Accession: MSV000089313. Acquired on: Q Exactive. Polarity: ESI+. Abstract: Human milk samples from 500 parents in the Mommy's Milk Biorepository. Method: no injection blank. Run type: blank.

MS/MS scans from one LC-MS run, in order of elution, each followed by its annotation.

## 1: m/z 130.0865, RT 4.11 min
130.086 <999> C6H12NO2+ (precursor); 113.964 <72>; 112.112 <471>; 112.076 <738> C6H10NO+ loss of H2O;
102.091 <243> C5H12NO+ loss of CO; 88.953 <294>; 88.112 <78>; 88.076 <132> C4H10NO+ loss of C2H2O;
87.004 <274>; 86.097 <81> C5H12N+ loss of CO2; 86.060 <161> C4H8NO+ loss of C2H4O; 85.084 <91>;
85.065 <98> C5H9O+ loss of CH3NO; 84.081 <962> C5H10N+ loss of CH2O2; 84.045 <196> C4H6NO+ loss of C2H6O; 83.049 <84> C5H7O+ loss of CH5NO;
74.097 <76> C4H12N+ loss of C2O2; 72.081 <111> C4H10N+ loss of C2H2O2; 72.045 <82> C3H6NO+ loss of C3H6O; 67.055 <105> C5H7+ loss of CH5NO2;
58.066 <97> C3H8N+ loss of C3H4O2; 57.070 <71> C4H9+ loss of C2H3NO2
Assignment: Composition C6H12NO2+; not identified further. Estimated probability 1.00.

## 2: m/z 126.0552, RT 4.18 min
126.055 <999> C6H8NO2+ (precursor); 120.981 <10>; 109.048 <37>; 109.029 <45> C6H5O2+ loss of NH3;
108.045 <488> C6H6NO+ loss of H2O; 107.061 <30>; 102.970 <37>; 98.060 <13>;
84.960 <258>; 84.045 <21> C4H6NO+ loss of C2H2O; 83.049 <9>; 82.065 <6>;
81.034 <59> C5H5O+ loss of CH3NO; 80.050 <70> C5H6N+ loss of CH2O2; 70.066 <7>; 56.965 <17>;
55.055 <6>
Assignment: C6H8NO2+; most likely C6H7NO2 as [M+H]+. No structure assigned. Estimated probability 0.96.
Ranked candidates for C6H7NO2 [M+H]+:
  4-aminobenzene-1,3-diol, Nc1ccc(O)cc1O: 6%
  4-Aminocatechol, Nc1ccc(O)c(O)c1: 6%
  3-aminobenzene-1,2-diol, Nc1cccc(O)c1O: 6%
  2-aminobenzene-1,3-diol, Nc1c(O)cccc1O: 5%
  aminohydroquinone, Nc1cc(O)ccc1O: 4%
  something else: 73%

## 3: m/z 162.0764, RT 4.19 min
162.076 <225> C6H12NO4+ (precursor); 145.076 <97>; 144.066 <112> C6H10NO3+ loss of H2O; 135.092 <58>;
134.081 <144> C5H12NO3+ loss of CO; 134.060 <49>; 117.074 <60>; 117.055 <97> C5H9O3+ loss of CH3NO;
116.071 <999> C5H10NO2+ loss of CH2O2; 99.044 <58> C5H7O2+ loss of CH5NO2; 97.028 <52> C5H5O2+ loss of CH7NO2; 91.039 <73> C3H7O3+ loss of C3H5NO;
88.076 <85> C4H10NO+ loss of C2H2O3; 85.029 <159> C4H5O2+ loss of C2H7NO2; 84.960 <94>; 74.060 <80> C3H8NO+ loss of C3H4O3;
73.029 <349> C3H5O2+ loss of C3H7NO2; 72.045 <107> C3H6NO+ loss of C3H6O3; 70.065 <100> C4H8N+ loss of C2H4O4; 69.034 <85> C4H5O+ loss of C2H7NO3;
61.029 <81> C2H5O2+ loss of C4H7NO2; 57.070 <55> C4H9+ loss of C2H3NO4
Assignment: Composition C6H12NO4+; not identified further. Estimated probability 1.00.

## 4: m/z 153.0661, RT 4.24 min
153.066 <214> C7H9N2O2+ (precursor); 136.076 <190>; 136.039 <44> C7H6NO2+ loss of NH3; 135.092 <59>;
135.055 <71> C7H7N2O+ loss of H2O; 134.060 <78>; 130.017 <138>; 126.055 <554> C6H8NO2+ loss of HCN;
125.071 <564> C6H9N2O+ loss of CO; 113.964 <43>; 110.060 <51> C6H8NO+ loss of HNCO; 109.048 <54>;
109.029 <42> C6H5O2+ loss of CH4N2; 108.081 <58>; 108.045 <999> C6H6NO+ loss of CH3NO; 107.061 <61> C6H7N2+ loss of CH2O2;
102.022 <73>; 98.060 <45> C5H8NO+ loss of C2HNO; 81.034 <130> C5H5O+ loss of C2H4N2O; 80.050 <160> C5H6N+ loss of C2H3NO2;
59.073 <173>; 58.066 <180>
Assignment: C7H9N2O2+; most likely C7H8N2O2 as [M+H]+. No structure assigned. Estimated probability 0.85.

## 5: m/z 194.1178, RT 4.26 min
194.118 <999> C11H16NO2+ (precursor); 178.087 <76> C10H12NO2+ loss of CH4; 177.102 <68>; 176.107 <72> C11H14NO+ loss of H2O;
176.071 <95>; 152.071 <47> C8H10NO2+ loss of C3H6; 149.096 <49> C10H13O+ loss of CH3NO; 149.060 <62> C9H9O2+ loss of C2H7N;
148.076 <107> C9H10NO+ loss of C2H6O; 136.076 <58> C8H10NO+ loss of C3H6O; 136.047 <48>; 135.117 <72> C10H15+ loss of CHNO2;
135.044 <402> C8H7O2+ loss of C3H9N; 130.017 <57>; 126.055 <84> C6H8NO2+ loss of C5H8; 111.044 <51> C6H7O2+ loss of C5H9N;
107.086 <61> C8H11+ loss of C3H5NO2; 98.060 <210> C5H8NO+ loss of C6H8O; 89.060 <203>; 81.034 <66> C5H5O+ loss of C6H11NO;
59.050 <53> C3H7O+ loss of C8H9NO; 58.066 <140> C3H8N+ loss of C8H8O2
Assignment: Composition C11H16NO2+; not identified further. Estimated probability 0.99.
Ranked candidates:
  (3-carboxyphenyl)methyl-trimethylazanium, C[N+](C)(C)Cc1cccc(C(=O)O)c1 as [M]+: 21%
  (4-carboxyphenyl)methyl-trimethylazanium, C[N+](C)(C)Cc1ccc(C(=O)O)cc1 as [M]+: 15%
  1,3-Benzodioxolylbutanamine, CCC(N)Cc1ccc2c(c1)OCO2 as [M+H]+: 8%
  C[N+](C)(C)Cc1ccc2c(c1)OCO2 as [M]+ (in silico): 3%
  something else: 53%

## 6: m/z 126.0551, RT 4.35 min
126.055 <999> C6H8NO2+ (precursor); 120.981 <7>; 109.076 <6>; 109.048 <37>;
109.029 <33> C6H5O2+ loss of NH3; 108.044 <503> C6H6NO+ loss of H2O; 107.061 <26>; 102.970 <30>;
98.060 <10>; 84.960 <195>; 84.045 <19>; 83.049 <11>;
82.065 <5>; 81.034 <54> C5H5O+ loss of CH3NO; 80.050 <74> C5H6N+ loss of CH2O2; 70.065 <9>;
56.965 <12>; 55.055 <8>
Assignment: C6H8NO2+; most likely C6H7NO2 as [M+H]+. No structure assigned. Estimated probability 0.96.
Ranked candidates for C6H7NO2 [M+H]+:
  4-aminobenzene-1,3-diol, Nc1ccc(O)cc1O: 11%
  4-Aminocatechol, Nc1ccc(O)c(O)c1: 11%
  3-aminobenzene-1,2-diol, Nc1cccc(O)c1O: 7%
  2-aminobenzene-1,3-diol, Nc1c(O)cccc1O: 5%
  aminohydroquinone, Nc1cc(O)ccc1O: 4%
  something else: 62%

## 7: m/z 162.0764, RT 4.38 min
162.076 <189> C6H12NO4+ (precursor); 145.076 <98>; 144.066 <64> C6H10NO3+ loss of H2O; 134.081 <132> C5H12NO3+ loss of CO;
134.060 <44>; 117.055 <126> C5H9O3+ loss of CH3NO; 116.071 <999> C5H10NO2+ loss of CH2O2; 97.028 <63> C5H5O2+ loss of CH7NO2;
91.039 <50> C3H7O3+ loss of C3H5NO; 88.076 <67> C4H10NO+ loss of C2H2O3; 85.029 <104> C4H5O2+ loss of C2H7NO2; 84.960 <76>;
81.034 <42> C5H5O+ loss of CH7NO3; 74.060 <66> C3H8NO+ loss of C3H4O3; 73.029 <302> C3H5O2+ loss of C3H7NO2; 72.045 <81> C3H6NO+ loss of C3H6O3;
71.050 <43> C4H7O+ loss of C2H5NO3; 70.066 <83> C4H8N+ loss of C2H4O4; 69.034 <128> C4H5O+ loss of C2H7NO3; 61.029 <106> C2H5O2+ loss of C4H7NO2;
57.071 <53> C4H9+ loss of C2H3NO4; 57.034 <53> C3H5O+ loss of C3H7NO3
Assignment: Composition C6H12NO4+; not identified further. Estimated probability 1.00.

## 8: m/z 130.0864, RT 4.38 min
130.086 <999> C6H12NO2+ (precursor); 113.964 <199>; 112.112 <523>; 112.076 <514> C6H10NO+ loss of H2O;
102.091 <195> C5H12NO+ loss of CO; 101.107 <141>; 88.953 <215>; 88.112 <117>;
88.076 <144> C4H10NO+ loss of C2H2O; 88.004 <100>; 87.004 <217>; 86.060 <155> C4H8NO+ loss of C2H4O;
85.065 <180> C5H9O+ loss of CH3NO; 84.081 <800> C5H10N+ loss of CH2O2; 84.045 <282> C4H6NO+ loss of C2H6O; 83.049 <103> C5H7O+ loss of CH5NO;
74.097 <95> C4H12N+ loss of C2O2; 72.045 <129> C3H6NO+ loss of C3H6O; 69.070 <86> C5H9+ loss of CH3NO2; 60.045 <84> C2H6NO+ loss of C4H6O;
58.066 <87> C3H8N+ loss of C3H4O2; 57.070 <124> C4H9+ loss of C2H3NO2
Assignment: Composition C6H12NO2+; not identified further. Estimated probability 1.00.

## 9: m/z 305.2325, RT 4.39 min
200.173 <154>; 199.169 <999> C12H23O2+ loss of C4H10O3; 145.050 <42> C6H9O4+ loss of C10H24O; 137.994 <36>;
133.075 <33>; 127.039 <32>; 111.117 <61> C8H15+ loss of C8H18O5; 107.070 <128> C4H11O3+ loss of C12H22O2;
101.060 <33>; 95.086 <37>; 90.977 <213>; 89.969 <30>;
89.060 <141> C4H9O2+; 81.070 <31>; 71.086 <39>; 69.070 <39>
Assignment: C16H33O5+; most likely C16H32O5 as [M+H]+. No structure assigned. Estimated probability 0.97.
Ranked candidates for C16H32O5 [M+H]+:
  2-[2-(2-hydroxyethoxy)ethoxy]ethyl decanoate, CCCCCCCCCC(=O)OCCOCCOCCO: 45%
  something else: 55%

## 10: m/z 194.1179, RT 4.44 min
194.118 <999> C11H16NO2+ (precursor); 178.086 <72> C10H12NO2+ loss of CH4; 176.071 <66>; 172.978 <63>;
166.086 <70> C9H12NO2+ loss of C2H4; 154.087 <55> C8H12NO2+ loss of C3H4; 149.060 <66> C9H9O2+ loss of C2H7N; 148.075 <47> C9H10NO+ loss of C2H6O;
136.076 <69> C8H10NO+ loss of C3H6O; 135.117 <67> C10H15+ loss of CHNO2; 135.044 <490> C8H7O2+ loss of C3H9N; 134.060 <67> C8H8NO+ loss of C3H8O;
133.086 <96>; 131.951 <47>; 130.017 <83>; 126.055 <102> C6H8NO2+ loss of C5H8;
108.044 <47> C6H6NO+ loss of C5H10O; 98.060 <208> C5H8NO+ loss of C6H8O; 89.060 <232>; 86.060 <47> C4H8NO+ loss of C7H8O;
59.050 <84> C3H7O+ loss of C8H9NO; 58.066 <164> C3H8N+ loss of C8H8O2
Assignment: Composition C11H16NO2+; not identified further. Estimated probability 0.99.
Ranked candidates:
  (3-carboxyphenyl)methyl-trimethylazanium, C[N+](C)(C)Cc1cccc(C(=O)O)c1 as [M]+: 21%
  (4-carboxyphenyl)methyl-trimethylazanium, C[N+](C)(C)Cc1ccc(C(=O)O)cc1 as [M]+: 15%
  1,3-Benzodioxolylbutanamine, CCC(N)Cc1ccc2c(c1)OCO2 as [M+H]+: 8%
  C[N+](C)(C)Cc1ccc2c(c1)OCO2 as [M]+ (in silico): 3%
  something else: 53%

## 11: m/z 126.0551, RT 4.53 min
126.055 <999> C6H8NO2+ (precursor); 120.981 <7>; 109.048 <40>; 109.029 <34> C6H5O2+ loss of NH3;
108.044 <525> C6H6NO+ loss of H2O; 107.060 <27>; 102.970 <25>; 98.060 <13>;
84.960 <195>; 84.045 <19>; 83.049 <10>; 81.034 <55> C5H5O+ loss of CH3NO;
80.050 <76> C5H6N+ loss of CH2O2; 70.066 <6>; 56.965 <11>; 55.055 <7>
Assignment: C6H8NO2+; most likely C6H7NO2 as [M+H]+. No structure assigned. Estimated probability 0.96.
Ranked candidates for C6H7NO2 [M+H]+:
  4-aminobenzene-1,3-diol, Nc1ccc(O)cc1O: 6%
  4-Aminocatechol, Nc1ccc(O)c(O)c1: 6%
  3-aminobenzene-1,2-diol, Nc1cccc(O)c1O: 6%
  2-aminobenzene-1,3-diol, Nc1c(O)cccc1O: 5%
  aminohydroquinone, Nc1cc(O)ccc1O: 4%
  something else: 73%

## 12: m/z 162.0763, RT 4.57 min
162.076 <193> C6H12NO4+ (precursor); 145.076 <77>; 144.066 <84> C6H10NO3+ loss of H2O; 134.081 <165> C5H12NO3+ loss of CO;
122.060 <39>; 117.074 <50>; 117.055 <65> C5H9O3+ loss of CH3NO; 116.071 <999> C5H10NO2+ loss of CH2O2;
99.044 <49> C5H7O2+ loss of CH5NO2; 98.060 <61> C5H8NO+ loss of CH2O2 + H2O; 97.028 <69> C5H5O2+ loss of CH7NO2; 91.039 <51> C3H7O3+ loss of C3H5NO;
88.076 <82> C4H10NO+ loss of C2H2O3; 85.029 <175> C4H5O2+ loss of C2H7NO2; 74.060 <57> C3H8NO+ loss of C3H4O3; 73.029 <306> C3H5O2+ loss of C3H7NO2;
72.045 <79> C3H6NO+ loss of C3H6O3; 70.066 <90> C4H8N+ loss of C2H4O4; 69.034 <71> C4H5O+ loss of C2H7NO3; 61.029 <85> C2H5O2+ loss of C4H7NO2;
60.045 <33>; 57.071 <34>
Assignment: Composition C6H12NO4+; not identified further. Estimated probability 1.00.

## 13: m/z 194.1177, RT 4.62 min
194.118 <999> C11H16NO2+ (precursor); 178.086 <58> C10H12NO2+ loss of CH4; 176.071 <58>; 172.978 <47>;
150.091 <34> C9H12NO+ loss of C2H4O; 149.096 <38> C10H13O+ loss of CH3NO; 149.060 <36> C9H9O2+ loss of C2H7N; 148.076 <45> C9H10NO+ loss of C2H6O;
135.117 <86> C10H15+ loss of CHNO2; 135.044 <511> C8H7O2+ loss of C3H9N; 134.060 <32> C8H8NO+ loss of C3H8O; 133.086 <37>;
130.017 <51>; 126.055 <93> C6H8NO2+ loss of C5H8; 98.060 <190> C5H8NO+ loss of C6H8O; 89.060 <149>;
86.060 <38> C4H8NO+ loss of C7H8O; 81.034 <33> C5H5O+ loss of C6H11NO; 80.050 <43> C5H6N+ loss of C6H10O2; 70.065 <41> C4H8N+ loss of C7H8O2;
59.050 <48> C3H7O+ loss of C8H9NO; 58.066 <120> C3H8N+ loss of C8H8O2
Assignment: Composition C11H16NO2+; not identified further. Estimated probability 0.99.
Ranked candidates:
  (3-carboxyphenyl)methyl-trimethylazanium, C[N+](C)(C)Cc1cccc(C(=O)O)c1 as [M]+: 22%
  (4-carboxyphenyl)methyl-trimethylazanium, C[N+](C)(C)Cc1ccc(C(=O)O)cc1 as [M]+: 15%
  1,3-Benzodioxolylbutanamine, CCC(N)Cc1ccc2c(c1)OCO2 as [M+H]+: 8%
  C[N+](C)(C)Cc1ccc2c(c1)OCO2 as [M]+ (in silico): 3%
  something else: 52%

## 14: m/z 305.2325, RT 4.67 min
203.953 <22>; 200.173 <143>; 199.169 <999> C12H23O2+ loss of C4H10O3; 198.008 <23>;
165.864 <20>; 160.175 <19>; 150.818 <22>; 111.117 <111> C8H15+ loss of C8H18O5;
107.070 <22>; 97.101 <49> C7H13+; 90.977 <142>; 89.060 <47> C4H9O2+;
85.101 <40>; 83.086 <49> C6H11+; 81.070 <25>; 71.086 <44> C5H11+;
69.070 <88> C5H9+; 57.070 <36>
Assignment: C16H33O5+; most likely C16H32O5 as [M+H]+. No structure assigned. Estimated probability 0.99.
Ranked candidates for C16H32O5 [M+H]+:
  2-[2-(2-hydroxyethoxy)ethoxy]ethyl decanoate, CCCCCCCCCC(=O)OCCOCCOCCO: 45%
  something else: 55%

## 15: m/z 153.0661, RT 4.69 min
153.066 <219> C7H9N2O2+ (precursor); 136.076 <202>; 136.039 <50> C7H6NO2+ loss of NH3; 135.092 <72>;
135.055 <60> C7H7N2O+ loss of H2O; 134.060 <44>; 130.017 <133>; 129.020 <41>;
126.055 <570> C6H8NO2+ loss of HCN; 125.071 <619> C6H9N2O+ loss of CO; 113.964 <41>; 110.060 <48> C6H8NO+ loss of HNCO;
109.048 <50>; 109.029 <73> C6H5O2+ loss of CH4N2; 108.081 <80>; 108.044 <999> C6H6NO+ loss of CH3NO;
107.060 <60> C6H7N2+ loss of CH2O2; 102.022 <61>; 81.034 <111> C5H5O+ loss of C2H4N2O; 80.050 <124> C5H6N+ loss of C2H3NO2;
59.073 <163>; 58.066 <147>
Assignment: C7H9N2O2+; most likely C7H8N2O2 as [M+H]+. No structure assigned. Estimated probability 0.85.

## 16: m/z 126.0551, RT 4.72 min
126.055 <999> C6H8NO2+ (precursor); 120.981 <8>; 109.076 <5>; 109.048 <34>;
109.029 <26> C6H5O2+ loss of NH3; 108.044 <476> C6H6NO+ loss of H2O; 107.060 <25>; 102.970 <30>;
98.060 <9>; 84.960 <217>; 84.045 <17>; 83.049 <7>;
81.034 <44> C5H5O+ loss of CH3NO; 80.050 <59> C5H6N+ loss of CH2O2; 70.066 <6>; 56.965 <12>;
55.055 <6>; 53.039 <6>
Assignment: C6H8NO2+; most likely C6H7NO2 as [M+H]+. No structure assigned. Estimated probability 0.96.
Ranked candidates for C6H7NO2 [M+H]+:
  4-aminobenzene-1,3-diol, Nc1ccc(O)cc1O: 6%
  4-Aminocatechol, Nc1ccc(O)c(O)c1: 6%
  3-aminobenzene-1,2-diol, Nc1cccc(O)c1O: 6%
  2-aminobenzene-1,3-diol, Nc1c(O)cccc1O: 5%
  aminohydroquinone, Nc1cc(O)ccc1O: 4%
  something else: 73%

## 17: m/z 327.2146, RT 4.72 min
327.214 <999> C16H32NaO5+ (precursor); 151.075 <33> C9H11O2+ loss of C7H21NaO3; 135.116 <17> C10H15+ loss of C6H17NaO5; 123.965 <16>;
109.101 <16> C8H13+; 98.984 <172>; 97.083 <16>; 95.049 <26> C6H7O+;
95.016 <65>; 69.070 <20> C5H9+
Assignment: C16H32NaO5+; most likely C16H32O5 as [M+Na]+. No structure assigned. Another ion of the same compound would help confirm this. Estimated probability 0.92.

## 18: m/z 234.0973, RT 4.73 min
234.097 <242> C9H16NO6+ (precursor); 218.082 <63>; 217.107 <230>; 217.098 <87>;
215.116 <47>; 189.102 <66>; 188.092 <386> C8H14NO4+ loss of CH2O2; 173.081 <74> C8H13O4+ loss of CH3NO2;
155.070 <79> C8H11O3+ loss of CH5NO3; 151.076 <58>; 138.901 <48>; 138.055 <78> C7H8NO2+ loss of C2H8O4;
126.055 <51> C6H8NO2+ loss of C3H8O4; 111.044 <135> C6H7O2+ loss of C3H9NO4; 107.967 <61>; 101.060 <69> C5H9O2+ loss of C4H7NO4;
81.034 <266> C5H5O+ loss of C4H11NO5; 77.079 <50>; 74.032 <53>; 73.029 <999> C3H5O2+ loss of C6H11NO4
Assignment: Composition C9H16NO6+; not identified further. Estimated probability 0.97.
Ranked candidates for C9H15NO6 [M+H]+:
  2-[bis(2-formyloxyethyl)amino]ethyl formate, O=COCCN(CCOC=O)CCOC=O: 17%
  2-[(1-carboxy-2-methylpropyl)amino]butanedioic acid, CC(C)C(NC(CC(=O)O)C(=O)O)C(=O)O: 4%
  2-[[(1S)-1-carboxyethyl]amino]hexanedioic acid, CC(NC(CCCC(=O)O)C(=O)O)C(=O)O: 3%
  something else: 76%

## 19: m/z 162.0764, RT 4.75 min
162.076 <149> C6H12NO4+ (precursor); 145.076 <102>; 144.066 <86> C6H10NO3+ loss of H2O; 134.081 <144> C5H12NO3+ loss of CO;
117.074 <64>; 117.055 <59> C5H9O3+ loss of CH3NO; 116.071 <999> C5H10NO2+ loss of CH2O2; 105.070 <34>;
105.034 <46>; 99.044 <65> C5H7O2+ loss of CH5NO2; 98.060 <59> C5H8NO+ loss of CH2O2 + H2O; 97.029 <46> C5H5O2+ loss of CH7NO2;
91.039 <52> C3H7O3+ loss of C3H5NO; 88.076 <76> C4H10NO+ loss of C2H2O3; 85.029 <109> C4H5O2+ loss of C2H7NO2; 74.060 <58> C3H8NO+ loss of C3H4O3;
73.029 <347> C3H5O2+ loss of C3H7NO2; 72.045 <59> C3H6NO+ loss of C3H6O3; 70.065 <105> C4H8N+ loss of C2H4O4; 69.034 <79> C4H5O+ loss of C2H7NO3;
61.029 <95> C2H5O2+ loss of C4H7NO2; 57.070 <33>
Assignment: Composition C6H12NO4+; not identified further. Estimated probability 1.00.

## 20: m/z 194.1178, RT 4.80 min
194.118 <999> C11H16NO2+ (precursor); 178.087 <94> C10H12NO2+ loss of CH4; 176.107 <41> C11H14NO+ loss of H2O; 176.071 <49>;
172.978 <45>; 167.071 <50>; 166.087 <53> C9H12NO2+ loss of C2H4; 149.060 <87> C9H9O2+ loss of C2H7N;
148.076 <76> C9H10NO+ loss of C2H6O; 136.047 <44>; 135.117 <119> C10H15+ loss of CHNO2; 135.044 <504> C8H7O2+ loss of C3H9N;
134.060 <50> C8H8NO+ loss of C3H8O; 133.086 <42>; 130.017 <51>; 126.055 <47> C6H8NO2+ loss of C5H8;
111.044 <51> C6H7O2+ loss of C5H9N; 98.060 <162> C5H8NO+ loss of C6H8O; 93.070 <55> C7H9+ loss of C4H7NO2; 89.060 <143>;
81.034 <73> C5H5O+ loss of C6H11NO; 58.066 <160> C3H8N+ loss of C8H8O2
Assignment: Composition C11H16NO2+; not identified further. Estimated probability 0.99.
Ranked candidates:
  (3-carboxyphenyl)methyl-trimethylazanium, C[N+](C)(C)Cc1cccc(C(=O)O)c1 as [M]+: 21%
  (4-carboxyphenyl)methyl-trimethylazanium, C[N+](C)(C)Cc1ccc(C(=O)O)cc1 as [M]+: 15%
  1,3-Benzodioxolylbutanamine, CCC(N)Cc1ccc2c(c1)OCO2 as [M+H]+: 8%
  C[N+](C)(C)Cc1ccc2c(c1)OCO2 as [M]+ (in silico): 3%
  something else: 53%

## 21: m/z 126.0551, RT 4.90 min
126.055 <999> C6H8NO2+ (precursor); 120.981 <7>; 109.048 <40>; 109.029 <27> C6H5O2+ loss of NH3;
108.044 <568> C6H6NO+ loss of H2O; 107.061 <29>; 102.970 <32>; 98.060 <11>;
84.960 <228>; 84.045 <20>; 83.049 <9>; 81.034 <50> C5H5O+ loss of CH3NO;
80.050 <63> C5H6N+ loss of CH2O2; 70.065 <6>; 56.965 <13>; 55.055 <8>;
53.039 <7>
Assignment: C6H8NO2+; most likely C6H7NO2 as [M+H]+. No structure assigned. Estimated probability 0.96.
Ranked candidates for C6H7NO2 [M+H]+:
  4-aminobenzene-1,3-diol, Nc1ccc(O)cc1O: 11%
  4-Aminocatechol, Nc1ccc(O)c(O)c1: 11%
  3-aminobenzene-1,2-diol, Nc1cccc(O)c1O: 7%
  2-aminobenzene-1,3-diol, Nc1c(O)cccc1O: 5%
  aminohydroquinone, Nc1cc(O)ccc1O: 4%
  something else: 62%

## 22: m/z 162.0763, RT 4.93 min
162.076 <135> C6H12NO4+ (precursor); 145.076 <115>; 144.066 <61> C6H10NO3+ loss of H2O; 136.076 <41>;
134.081 <113> C5H12NO3+ loss of CO; 127.039 <30>; 117.074 <50>; 117.055 <54> C5H9O3+ loss of CH3NO;
116.071 <999> C5H10NO2+ loss of CH2O2; 98.060 <32>; 97.029 <31>; 88.076 <58> C4H10NO+ loss of C2H2O3;
85.029 <114> C4H5O2+ loss of C2H7NO2; 84.960 <33>; 74.060 <85> C3H8NO+ loss of C3H4O3; 73.029 <391> C3H5O2+ loss of C3H7NO2;
72.045 <65> C3H6NO+ loss of C3H6O3; 70.065 <98> C4H8N+ loss of C2H4O4; 69.034 <42> C4H5O+ loss of C2H7NO3; 61.029 <106> C2H5O2+ loss of C4H7NO2;
57.070 <33>; 55.055 <26>
Assignment: Composition C6H12NO4+; not identified further. Estimated probability 1.00.

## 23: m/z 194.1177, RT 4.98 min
194.118 <999> C11H16NO2+ (precursor); 178.086 <48> C10H12NO2+ loss of CH4; 177.092 <39> C11H13O2+ loss of NH3; 176.071 <85>;
166.087 <44> C9H12NO2+ loss of C2H4; 149.108 <38>; 148.076 <56> C9H10NO+ loss of C2H6O; 137.096 <38> C9H13O+ loss of C2H3NO;
135.117 <77> C10H15+ loss of CHNO2; 135.044 <468> C8H7O2+ loss of C3H9N; 133.086 <55>; 130.017 <45>;
126.055 <47> C6H8NO2+ loss of C5H8; 111.044 <45> C6H7O2+ loss of C5H9N; 110.060 <39> C6H8NO+ loss of C5H8O; 98.060 <231> C5H8NO+ loss of C6H8O;
95.049 <37> C6H7O+ loss of C5H9NO; 89.060 <289>; 81.034 <56> C5H5O+ loss of C6H11NO; 73.029 <45> C3H5O2+ loss of C8H11N;
59.050 <48> C3H7O+ loss of C8H9NO; 58.066 <192> C3H8N+ loss of C8H8O2
Assignment: Composition C11H16NO2+; not identified further. Estimated probability 0.99.
Ranked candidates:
  (3-carboxyphenyl)methyl-trimethylazanium, C[N+](C)(C)Cc1cccc(C(=O)O)c1 as [M]+: 21%
  (4-carboxyphenyl)methyl-trimethylazanium, C[N+](C)(C)Cc1ccc(C(=O)O)cc1 as [M]+: 15%
  1,3-Benzodioxolylbutanamine, CCC(N)Cc1ccc2c(c1)OCO2 as [M+H]+: 8%
  C[N+](C)(C)Cc1ccc2c(c1)OCO2 as [M]+ (in silico): 3%
  something else: 53%

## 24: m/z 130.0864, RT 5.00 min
130.086 <999> C6H12NO2+ (precursor); 113.964 <267>; 112.112 <455>; 112.076 <480> C6H10NO+ loss of H2O;
102.091 <228> C5H12NO+ loss of CO; 101.107 <91>; 88.953 <144>; 88.112 <126>;
88.076 <111> C4H10NO+ loss of C2H2O; 88.004 <99>; 87.004 <232>; 86.097 <127> C5H12N+ loss of CO2;
86.060 <244> C4H8NO+ loss of C2H4O; 85.065 <143> C5H9O+ loss of CH3NO; 84.081 <797> C5H10N+ loss of CH2O2; 84.045 <251> C4H6NO+ loss of C2H6O;
83.049 <98> C5H7O+ loss of CH5NO; 74.097 <63> C4H12N+ loss of C2O2; 72.081 <76> C4H10N+ loss of C2H2O2; 67.055 <90> C5H7+ loss of CH5NO2;
60.045 <115> C2H6NO+ loss of C4H6O; 57.070 <109> C4H9+ loss of C2H3NO2
Assignment: Composition C6H12NO2+; not identified further. Estimated probability 1.00.
Ranked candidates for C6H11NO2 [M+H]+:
  Nipecotic acid, O=C(O)C1CCCNC1: 6%
  N-[(2S)-1-hydroxy-3-methylbut-3-en-2-yl]formamide, C=C(C)C(CO)NC=O: 5%
  3-hydroxy-3-methylpiperidin-2-one, CC1(O)CCCNC1=O: 4%
  something else: 85%

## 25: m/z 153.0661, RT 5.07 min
153.066 <215> C7H9N2O2+ (precursor); 136.076 <155>; 136.040 <41> C7H6NO2+ loss of NH3; 135.092 <90>;
135.055 <56> C7H7N2O+ loss of H2O; 134.060 <57>; 130.017 <156>; 126.055 <648> C6H8NO2+ loss of HCN;
125.071 <677> C6H9N2O+ loss of CO; 112.076 <49>; 112.006 <46>; 110.060 <61> C6H8NO+ loss of HNCO;
109.048 <53>; 109.029 <59> C6H5O2+ loss of CH4N2; 108.081 <75>; 108.045 <999> C6H6NO+ loss of CH3NO;
107.061 <82> C6H7N2+ loss of CH2O2; 102.022 <86>; 81.034 <100> C5H5O+ loss of C2H4N2O; 80.050 <100> C5H6N+ loss of C2H3NO2;
59.074 <188>; 58.066 <162>
Assignment: C7H9N2O2+; most likely C7H8N2O2 as [M+H]+. No structure assigned. Estimated probability 0.85.
